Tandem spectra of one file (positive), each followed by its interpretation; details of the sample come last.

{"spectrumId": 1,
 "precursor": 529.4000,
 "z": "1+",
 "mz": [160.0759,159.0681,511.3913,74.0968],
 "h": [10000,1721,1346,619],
 "ann": ["C10H10NO+","C10H9NO+•","C32H51N2O3+ (H2O lost)","C4H12N+"]}
Result: Ion formula C32H53N2O4+; adduct and structure open. Likely class: Indoles and derivatives. Estimated probability 0.93. RT = 701 s

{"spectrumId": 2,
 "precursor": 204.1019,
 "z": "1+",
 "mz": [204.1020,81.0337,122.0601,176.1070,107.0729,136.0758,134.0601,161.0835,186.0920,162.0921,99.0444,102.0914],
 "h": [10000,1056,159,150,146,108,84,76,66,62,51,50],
 "ann": ["C12H14NO2+ (precursor)","C5H5O+","C7H8NO+ (C5H6O lost)","C11H14NO+ (CO lost)","C7H9N+•","C8H10NO+ (C4H4O lost)","C8H8NO+ (C4H6O lost)","","C12H12NO+ (H2O lost)","C10H12NO+ (C2H2O lost)","C5H7O2+",""]}
Result: Ion C12H14NO2+, likely [M+H]+ of C12H13NO2; structure open. Estimated probability 0.87. RT = 40 s

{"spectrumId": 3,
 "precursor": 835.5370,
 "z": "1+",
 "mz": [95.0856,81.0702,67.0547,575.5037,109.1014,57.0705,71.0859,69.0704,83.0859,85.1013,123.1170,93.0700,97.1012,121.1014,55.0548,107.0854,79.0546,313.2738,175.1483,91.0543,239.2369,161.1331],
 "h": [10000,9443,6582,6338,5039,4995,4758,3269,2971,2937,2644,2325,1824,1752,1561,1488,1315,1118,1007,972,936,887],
 "ann": ["C7H11+","C6H9+","C5H7+","C37H67O4+","C8H13+","C4H9+","C5H11+","C5H9+","C6H11+","C6H13+","C9H15+","C7H9+","C7H13+","C9H13+","C4H7+","C8H11+","C6H7+","C19H37O3+","C13H19+","C7H7+","C16H31O+","C12H17+"]}
Result: Lipid PI 34:2 (C43H79O13P, [M+H]+); chains and positions are not fixed. Estimated probability 0.93. RT = 840 s

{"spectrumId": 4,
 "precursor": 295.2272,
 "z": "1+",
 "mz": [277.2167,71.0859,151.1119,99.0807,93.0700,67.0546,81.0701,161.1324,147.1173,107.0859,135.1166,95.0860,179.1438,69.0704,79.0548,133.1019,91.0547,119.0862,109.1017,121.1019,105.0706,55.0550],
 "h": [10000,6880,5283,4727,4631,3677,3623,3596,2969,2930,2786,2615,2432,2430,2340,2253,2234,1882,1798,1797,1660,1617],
 "ann": ["C18H29O2+ (H2O lost)","C5H11+","C10H15O+","C6H11O+","C7H9+","C5H7+","C6H9+","C12H17+","C11H15+","C8H11+","C10H15+","C7H11+","C12H19O+","C5H9+","C6H7+","C10H13+","C7H7+","C9H11+","C8H13+","C9H13+","C8H9+","C4H7+"]}
Result: Ion formula C18H31O3+; adduct and structure open. Estimated probability 1.00. RT = 671 s

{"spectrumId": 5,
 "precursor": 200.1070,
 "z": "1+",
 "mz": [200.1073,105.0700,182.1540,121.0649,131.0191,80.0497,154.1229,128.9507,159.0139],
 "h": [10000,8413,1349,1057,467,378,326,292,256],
 "ann": ["C13H14NO+ (precursor)","C8H9+ (C5H5NO lost)","","C8H9O+ (C5H5N lost)","","C5H6N+","","",""]}
Result: Ion formula C13H14NO+; adduct and structure open. Estimated probability 0.93. RT = 40 s

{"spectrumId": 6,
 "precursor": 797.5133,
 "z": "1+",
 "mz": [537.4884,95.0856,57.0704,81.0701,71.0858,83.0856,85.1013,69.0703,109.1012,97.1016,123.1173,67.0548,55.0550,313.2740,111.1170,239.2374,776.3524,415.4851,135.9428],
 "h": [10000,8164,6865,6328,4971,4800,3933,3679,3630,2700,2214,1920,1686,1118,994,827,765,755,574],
 "ann": ["C34H65O4+","C7H11+","C4H9+","C6H9+","C5H11+","C6H11+","C6H13+","C5H9+","C8H13+","C7H13+","C9H15+","C5H7+","C4H7+","C19H37O3+","C8H15+","C16H31O+","","",""]}
Result: Lipid PI 31:0 (C40H77O13P, [M+H]+); chains and positions are not fixed. Estimated probability 0.97. RT = 841 s

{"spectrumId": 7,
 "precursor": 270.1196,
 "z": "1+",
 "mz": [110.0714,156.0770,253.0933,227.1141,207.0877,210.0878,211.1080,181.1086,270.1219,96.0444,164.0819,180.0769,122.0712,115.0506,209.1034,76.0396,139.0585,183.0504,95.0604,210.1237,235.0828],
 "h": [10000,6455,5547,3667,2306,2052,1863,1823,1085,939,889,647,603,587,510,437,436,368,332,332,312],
 "ann": ["C5H8N3+","C6H10N3O2+","C10H13N4O4+ (NH3 lost)","C9H15N4O3+ (HNCO lost)","C9H11N4O2+ (CH5NO2 lost)","C9H12N3O3+ (CH4N2O lost)","","C8H13N4O+ (C2H3NO3 lost)","C10H16N5O4+ (precursor)","C5H6NO+","C8H10N3O+","C8H10N3O2+ (C2H6N2O2 lost)","C6H8N3+","C4H7N2O2+","C9H13N4O2+ (CH3NO2 lost)","C2H6NO2+","","","","",""]}
Result: Ion C10H16N5O4+, likely [M+H]+ of C10H15N5O4; structure open. Likely class: Carboxylic acids and derivatives. Estimated probability 0.99. RT = 38 s.
Structure candidates for C10H15N5O4 [M+H]+, most likely first: NC(=O)NCCC(=O)NC(Cc1c[nH]cn1)C(=O)O (in silico), p=0.23; none of these, p=0.77

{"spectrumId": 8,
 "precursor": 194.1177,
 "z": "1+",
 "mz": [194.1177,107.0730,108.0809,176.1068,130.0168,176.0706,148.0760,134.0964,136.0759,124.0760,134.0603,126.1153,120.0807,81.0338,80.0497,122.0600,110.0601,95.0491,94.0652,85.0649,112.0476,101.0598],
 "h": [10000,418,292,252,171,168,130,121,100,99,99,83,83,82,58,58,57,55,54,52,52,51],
 "ann": ["C11H16NO2+ (precursor)","C7H9N+•","C7H10N+ (C4H6O2 lost)","C11H14NO+ (H2O lost)","","","C9H10NO+ (C2H6O lost)","C9H12N+ (C2H4O2 lost)","C8H10NO+ (C3H6O lost)","C7H10NO+ (C4H6O lost)","C8H8NO+ (C3H8O lost)","","C8H10N+ (C3H6O2 lost)","C5H5O+","C5H6N+","C7H8NO+ (C4H8O lost)","C6H8NO+ (C5H8O lost)","C6H7O+ (C5H9NO lost)","C6H8N+","C5H9O+","","C5H9O2+ (C6H7N lost)"]}
Result: Ion formula C11H16NO2+; adduct and structure open. Estimated probability 0.98. RT = 39 s

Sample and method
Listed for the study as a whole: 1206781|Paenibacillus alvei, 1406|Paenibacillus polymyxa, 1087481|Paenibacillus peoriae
Acquired on: Q Exactive
Treatment: uninoculated control
Time: 6 days
Method: C18 positive mode Q Exactive
Extract: methanol-water 1:1
Material: spent coffee grounds
Data set: Paenibacillus in spent coffee grounds
